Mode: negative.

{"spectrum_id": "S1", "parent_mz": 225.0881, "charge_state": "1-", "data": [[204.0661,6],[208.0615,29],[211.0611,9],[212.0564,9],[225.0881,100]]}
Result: C10H13N2O4-; most likely C10H14N2O4 as [M-H]-. No structure assigned. (p = 0.93).
Assigned peaks: 225.0881 = C10H13N2O4- precursor; 208.0615 = C10H10NO4- loss of NH3

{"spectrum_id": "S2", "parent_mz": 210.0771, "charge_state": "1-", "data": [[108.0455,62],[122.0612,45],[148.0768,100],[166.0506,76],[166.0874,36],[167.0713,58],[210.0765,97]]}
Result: The ion is C10H12NO4-. (p = 1.00).
Assigned peaks: 210.0765 = C10H12NO4- precursor; 167.0713 = C9H11O3- loss of HNCO; 166.0874 = C9H12NO2- loss of CO2; 166.0506 = C8H8NO3- loss of C2H4O; 148.0768 = C9H10NO- loss of CH2O3; 122.0612 = C7H8NO- loss of C3H4O3; 108.0455 = C6H6NO-

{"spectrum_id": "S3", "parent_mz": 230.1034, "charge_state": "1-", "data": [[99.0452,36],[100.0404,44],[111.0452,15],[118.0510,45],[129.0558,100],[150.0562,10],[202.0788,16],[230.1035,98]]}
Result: The ion is C10H16NO5-. (p = 1.00).
Assigned peaks: 230.1035 = C10H16NO5- precursor; 150.0562 = C8H8NO2- loss of C2H8O3; 129.0558 = C6H9O3-; 118.0510 = C4H8NO3-; 111.0452 = C6H7O2-; 100.0404 = C4H6NO2-; 99.0452 = C5H7O2-

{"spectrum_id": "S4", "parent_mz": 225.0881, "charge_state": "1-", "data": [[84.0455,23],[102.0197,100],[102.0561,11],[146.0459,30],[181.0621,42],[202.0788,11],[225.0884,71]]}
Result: C10H13N2O4-; most likely C10H14N2O4 as [M-H]-. No structure assigned. (p = 0.97).
Assigned peaks: 225.0884 = C10H13N2O4- precursor; 181.0621 = C8H9N2O3- loss of C2H4O; 146.0459 = C5H8NO4- loss of C5H5N; 102.0561 = C4H8NO2-; 102.0197 = C3H4NO3-; 84.0455 = C4H6NO-

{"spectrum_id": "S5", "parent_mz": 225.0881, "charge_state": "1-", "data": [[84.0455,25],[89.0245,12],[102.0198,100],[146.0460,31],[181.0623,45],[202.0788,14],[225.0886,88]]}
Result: C10H13N2O4-; most likely C10H14N2O4 as [M-H]-. No structure assigned. (p = 0.97).
Assigned peaks: 225.0886 = C10H13N2O4- precursor; 181.0623 = C8H9N2O3- loss of C2H4O; 146.0460 = C5H8NO4- loss of C5H5N; 102.0198 = C3H4NO3-; 89.0245 = C3H5O3-; 84.0455 = C4H6NO-

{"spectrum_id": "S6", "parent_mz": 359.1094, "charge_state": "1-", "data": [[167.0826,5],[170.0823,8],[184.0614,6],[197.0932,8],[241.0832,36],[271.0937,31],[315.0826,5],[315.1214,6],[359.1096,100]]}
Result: C14H19N2O9- fits the precursor and fragments; [M-H]- of C14H20N2O9. Structure not assigned.
Assigned peaks: 359.1096 = C14H19N2O9- precursor; 315.0826 = C12H15N2O8- loss of C2H4O; 271.0937 = C11H15N2O6- loss of C3H4O3; 241.0832 = C10H13N2O5-; 197.0932 = C9H13N2O3-; 184.0614 = C8H10NO4-; 170.0823 = C8H12NO3-; 167.0826 = C8H11N2O2-

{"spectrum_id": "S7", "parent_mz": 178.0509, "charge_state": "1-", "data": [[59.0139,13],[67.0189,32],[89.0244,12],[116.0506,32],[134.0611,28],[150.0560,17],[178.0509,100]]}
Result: The ion is C9H8NO3-. (p = 1.00).
Assigned peaks: 178.0509 = C9H8NO3- precursor; 150.0560 = C8H8NO2- loss of CO; 134.0611 = C8H8NO- loss of CO2; 116.0506 = C8H6N- loss of CH2O3; 89.0244 = C3H5O3- loss of C6H3N; 67.0189 = C4H3O-; 59.0139 = C2H3O2-

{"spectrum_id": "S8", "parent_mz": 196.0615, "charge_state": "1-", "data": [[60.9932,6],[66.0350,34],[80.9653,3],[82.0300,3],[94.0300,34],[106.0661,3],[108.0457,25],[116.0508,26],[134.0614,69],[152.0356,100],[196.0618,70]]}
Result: The ion is C9H10NO4-. (p = 1.00).
Assigned peaks: 196.0618 = C9H10NO4- precursor; 152.0356 = C7H6NO3- loss of C2H4O; 134.0614 = C8H8NO- loss of CH2O3; 116.0508 = C8H6N- loss of CH4O4; 108.0457 = C6H6NO- loss of C3H4O3; 94.0300 = C5H4NO-; 66.0350 = C4H4N-; 60.9932 = CHO3-

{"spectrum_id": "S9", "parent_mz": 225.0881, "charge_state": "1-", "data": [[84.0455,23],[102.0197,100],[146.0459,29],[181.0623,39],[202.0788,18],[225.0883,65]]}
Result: C10H13N2O4-; most likely C10H14N2O4 as [M-H]-. No structure assigned. (p = 0.97).
Assigned peaks: 225.0883 = C10H13N2O4- precursor; 181.0623 = C8H9N2O3- loss of C2H4O; 146.0459 = C5H8NO4- loss of C5H5N; 102.0197 = C3H4NO3-; 84.0455 = C4H6NO-

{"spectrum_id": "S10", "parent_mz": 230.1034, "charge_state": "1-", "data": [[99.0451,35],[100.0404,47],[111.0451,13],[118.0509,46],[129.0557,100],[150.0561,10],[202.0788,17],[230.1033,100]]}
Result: The ion is C10H16NO5-. (p = 1.00).
Assigned peaks: 230.1033 = C10H16NO5- precursor; 150.0561 = C8H8NO2- loss of C2H8O3; 129.0557 = C6H9O3-; 118.0509 = C4H8NO3-; 111.0451 = C6H7O2-; 100.0404 = C4H6NO2-; 99.0451 = C5H7O2-

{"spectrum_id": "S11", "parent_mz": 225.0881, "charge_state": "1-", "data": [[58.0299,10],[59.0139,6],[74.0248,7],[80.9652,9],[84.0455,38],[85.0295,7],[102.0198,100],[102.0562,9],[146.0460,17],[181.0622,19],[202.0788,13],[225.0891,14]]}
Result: C10H13N2O4-; most likely C10H14N2O4 as [M-H]-. No structure assigned. (p = 0.96).
Assigned peaks: 225.0891 = C10H13N2O4- precursor; 181.0622 = C8H9N2O3- loss of C2H4O; 146.0460 = C5H8NO4- loss of C5H5N; 102.0562 = C4H8NO2-; 102.0198 = C3H4NO3-; 85.0295 = C4H5O2-; 84.0455 = C4H6NO-; 74.0248 = C2H4NO2-; 59.0139 = C2H3O2-; 58.0299 = C2H4NO-

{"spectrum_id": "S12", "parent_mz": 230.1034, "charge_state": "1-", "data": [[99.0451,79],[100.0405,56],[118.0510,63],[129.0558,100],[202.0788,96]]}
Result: The ion is C10H16NO5-. (p = 1.00).
Assigned peaks: 129.0558 = C6H9O3-; 118.0510 = C4H8NO3-; 100.0405 = C4H6NO2-; 99.0451 = C5H7O2-

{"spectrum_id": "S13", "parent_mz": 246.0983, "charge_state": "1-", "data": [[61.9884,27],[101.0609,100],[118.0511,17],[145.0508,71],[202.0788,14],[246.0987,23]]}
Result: The ion is C10H16NO6-. (p = 1.00).
Assigned peaks: 246.0987 = C10H16NO6- precursor; 145.0508 = C6H9O4-; 118.0511 = C4H8NO3-; 101.0609 = C5H9O2-

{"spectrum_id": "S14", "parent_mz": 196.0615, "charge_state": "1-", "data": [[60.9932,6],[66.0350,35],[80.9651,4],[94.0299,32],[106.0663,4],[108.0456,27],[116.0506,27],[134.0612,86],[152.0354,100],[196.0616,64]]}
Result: The ion is C9H10NO4-. (p = 1.00).
Assigned peaks: 196.0616 = C9H10NO4- precursor; 152.0354 = C7H6NO3- loss of C2H4O; 134.0612 = C8H8NO- loss of CH2O3; 116.0506 = C8H6N- loss of CH4O4; 108.0456 = C6H6NO- loss of C3H4O3; 106.0663 = C7H8N- loss of C2H2O4; 94.0299 = C5H4NO-; 66.0350 = C4H4N-; 60.9932 = CHO3-

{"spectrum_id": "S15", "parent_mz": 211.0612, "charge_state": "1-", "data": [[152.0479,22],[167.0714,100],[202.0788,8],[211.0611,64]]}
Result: The ion is C10H11O5-. (p = 1.00).
Assigned peaks: 211.0611 = C10H11O5- precursor; 167.0714 = C9H11O3- loss of CO2; 152.0479 = C8H8O3-•

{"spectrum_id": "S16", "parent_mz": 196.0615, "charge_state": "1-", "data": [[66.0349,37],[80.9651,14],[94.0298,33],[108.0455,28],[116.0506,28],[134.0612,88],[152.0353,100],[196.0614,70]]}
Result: The ion is C9H10NO4-. (p = 1.00).
Assigned peaks: 196.0614 = C9H10NO4- precursor; 152.0353 = C7H6NO3- loss of C2H4O; 134.0612 = C8H8NO- loss of CH2O3; 116.0506 = C8H6N- loss of CH4O4; 108.0455 = C6H6NO- loss of C3H4O3; 94.0298 = C5H4NO-; 66.0349 = C4H4N-

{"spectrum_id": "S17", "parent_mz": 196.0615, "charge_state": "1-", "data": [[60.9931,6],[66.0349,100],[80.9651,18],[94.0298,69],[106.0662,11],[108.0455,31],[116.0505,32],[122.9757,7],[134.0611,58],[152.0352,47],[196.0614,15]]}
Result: The ion is C9H10NO4-. (p = 1.00).
Assigned peaks: 196.0614 = C9H10NO4- precursor; 152.0352 = C7H6NO3- loss of C2H4O; 134.0611 = C8H8NO- loss of CH2O3; 116.0505 = C8H6N- loss of CH4O4; 108.0455 = C6H6NO- loss of C3H4O3; 106.0662 = C7H8N- loss of C2H2O4; 94.0298 = C5H4NO-; 66.0349 = C4H4N-; 60.9931 = CHO3-

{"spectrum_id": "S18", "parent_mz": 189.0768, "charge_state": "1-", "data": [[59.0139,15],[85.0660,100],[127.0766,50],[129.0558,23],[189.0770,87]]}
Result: The ion is C8H13O5-. (p = 1.00).
Assigned peaks: 189.0770 = C8H13O5- precursor; 129.0558 = C6H9O3- loss of C2H4O2; 127.0766 = C7H11O2- loss of CH2O3; 85.0660 = C5H9O-; 59.0139 = C2H3O2-

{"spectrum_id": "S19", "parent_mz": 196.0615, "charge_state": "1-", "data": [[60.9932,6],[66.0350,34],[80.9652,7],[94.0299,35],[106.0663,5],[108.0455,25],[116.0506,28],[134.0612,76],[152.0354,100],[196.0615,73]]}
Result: The ion is C9H10NO4-. (p = 1.00).
Assigned peaks: 196.0615 = C9H10NO4- precursor; 152.0354 = C7H6NO3- loss of C2H4O; 134.0612 = C8H8NO- loss of CH2O3; 116.0506 = C8H6N- loss of CH4O4; 108.0455 = C6H6NO- loss of C3H4O3; 106.0663 = C7H8N- loss of C2H2O4; 94.0299 = C5H4NO-; 66.0350 = C4H4N-; 60.9932 = CHO3-

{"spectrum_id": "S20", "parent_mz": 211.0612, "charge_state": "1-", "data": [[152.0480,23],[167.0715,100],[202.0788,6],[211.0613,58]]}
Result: The ion is C10H11O5-. (p = 1.00).
Assigned peaks: 211.0613 = C10H11O5- precursor; 167.0715 = C9H11O3- loss of CO2; 152.0480 = C8H8O3-•

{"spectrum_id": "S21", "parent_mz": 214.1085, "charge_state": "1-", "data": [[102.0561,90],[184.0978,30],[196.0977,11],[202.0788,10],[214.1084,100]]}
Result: C10H16NO4-; most likely C10H17NO4 as [M-H]-. No structure assigned. (p = 0.99).
Assigned peaks: 214.1084 = C10H16NO4- precursor; 196.0977 = C10H14NO3- loss of H2O; 184.0978 = C9H14NO3- loss of CH2O; 102.0561 = C4H8NO2-
Possible structures for C10H17NO4 [M-H]- (probability): 0.33 Fuscoatramide, CC(=CC(=O)NCCCC(=O)O)CCO; 0.67 something else

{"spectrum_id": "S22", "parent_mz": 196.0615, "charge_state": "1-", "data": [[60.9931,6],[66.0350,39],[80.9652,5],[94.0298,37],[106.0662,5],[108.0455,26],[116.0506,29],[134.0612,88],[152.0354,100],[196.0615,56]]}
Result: The ion is C9H10NO4-. (p = 1.00).
Assigned peaks: 196.0615 = C9H10NO4- precursor; 152.0354 = C7H6NO3- loss of C2H4O; 134.0612 = C8H8NO- loss of CH2O3; 116.0506 = C8H6N- loss of CH4O4; 108.0455 = C6H6NO- loss of C3H4O3; 106.0662 = C7H8N- loss of C2H2O4; 94.0298 = C5H4NO-; 66.0350 = C4H4N-; 60.9931 = CHO3-

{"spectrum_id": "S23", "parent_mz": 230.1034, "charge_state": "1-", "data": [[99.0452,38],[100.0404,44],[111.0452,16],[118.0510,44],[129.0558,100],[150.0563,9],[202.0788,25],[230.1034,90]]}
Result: The ion is C10H16NO5-. (p = 1.00).
Assigned peaks: 230.1034 = C10H16NO5- precursor; 150.0563 = C8H8NO2- loss of C2H8O3; 129.0558 = C6H9O3-; 118.0510 = C4H8NO3-; 111.0452 = C6H7O2-; 100.0404 = C4H6NO2-; 99.0452 = C5H7O2-

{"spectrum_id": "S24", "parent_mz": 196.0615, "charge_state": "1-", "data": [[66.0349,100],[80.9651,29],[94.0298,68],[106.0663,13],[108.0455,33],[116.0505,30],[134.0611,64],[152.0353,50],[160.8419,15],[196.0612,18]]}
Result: The ion is C9H10NO4-. (p = 1.00).
Assigned peaks: 196.0612 = C9H10NO4- precursor; 152.0353 = C7H6NO3- loss of C2H4O; 134.0611 = C8H8NO- loss of CH2O3; 116.0505 = C8H6N- loss of CH4O4; 108.0455 = C6H6NO- loss of C3H4O3; 106.0663 = C7H8N- loss of C2H2O4; 94.0298 = C5H4NO-; 66.0349 = C4H4N-

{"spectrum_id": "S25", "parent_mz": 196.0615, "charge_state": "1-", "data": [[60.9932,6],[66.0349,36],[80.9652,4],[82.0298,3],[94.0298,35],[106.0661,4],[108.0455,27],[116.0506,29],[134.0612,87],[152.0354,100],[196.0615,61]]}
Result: The ion is C9H10NO4-. (p = 1.00).
Assigned peaks: 196.0615 = C9H10NO4- precursor; 152.0354 = C7H6NO3- loss of C2H4O; 134.0612 = C8H8NO- loss of CH2O3; 116.0506 = C8H6N- loss of CH4O4; 108.0455 = C6H6NO- loss of C3H4O3; 106.0661 = C7H8N- loss of C2H2O4; 94.0298 = C5H4NO-; 66.0349 = C4H4N-; 60.9932 = CHO3-

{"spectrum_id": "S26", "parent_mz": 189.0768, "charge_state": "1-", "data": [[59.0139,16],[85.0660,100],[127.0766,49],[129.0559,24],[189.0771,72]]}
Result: The ion is C8H13O5-. (p = 1.00).
Assigned peaks: 189.0771 = C8H13O5- precursor; 129.0559 = C6H9O3- loss of C2H4O2; 127.0766 = C7H11O2- loss of CH2O3; 85.0660 = C5H9O-; 59.0139 = C2H3O2-

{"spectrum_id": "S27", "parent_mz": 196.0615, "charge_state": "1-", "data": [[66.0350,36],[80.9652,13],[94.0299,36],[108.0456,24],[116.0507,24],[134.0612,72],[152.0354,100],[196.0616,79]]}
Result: The ion is C9H10NO4-. (p = 1.00).
Assigned peaks: 196.0616 = C9H10NO4- precursor; 152.0354 = C7H6NO3- loss of C2H4O; 134.0612 = C8H8NO- loss of CH2O3; 116.0507 = C8H6N- loss of CH4O4; 108.0456 = C6H6NO- loss of C3H4O3; 94.0299 = C5H4NO-; 66.0350 = C4H4N-

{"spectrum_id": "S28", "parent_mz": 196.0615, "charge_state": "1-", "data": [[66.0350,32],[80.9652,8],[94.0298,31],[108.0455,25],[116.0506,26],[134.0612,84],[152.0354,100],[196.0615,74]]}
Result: The ion is C9H10NO4-. (p = 1.00).
Assigned peaks: 196.0615 = C9H10NO4- precursor; 152.0354 = C7H6NO3- loss of C2H4O; 134.0612 = C8H8NO- loss of CH2O3; 116.0506 = C8H6N- loss of CH4O4; 108.0455 = C6H6NO- loss of C3H4O3; 94.0298 = C5H4NO-; 66.0350 = C4H4N-

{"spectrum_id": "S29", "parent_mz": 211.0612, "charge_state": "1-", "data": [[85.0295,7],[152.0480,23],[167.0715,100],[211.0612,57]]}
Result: The ion is C10H11O5-. (p = 1.00).
Assigned peaks: 211.0612 = C10H11O5- precursor; 167.0715 = C9H11O3- loss of CO2; 152.0480 = C8H8O3-•; 85.0295 = C4H5O2-
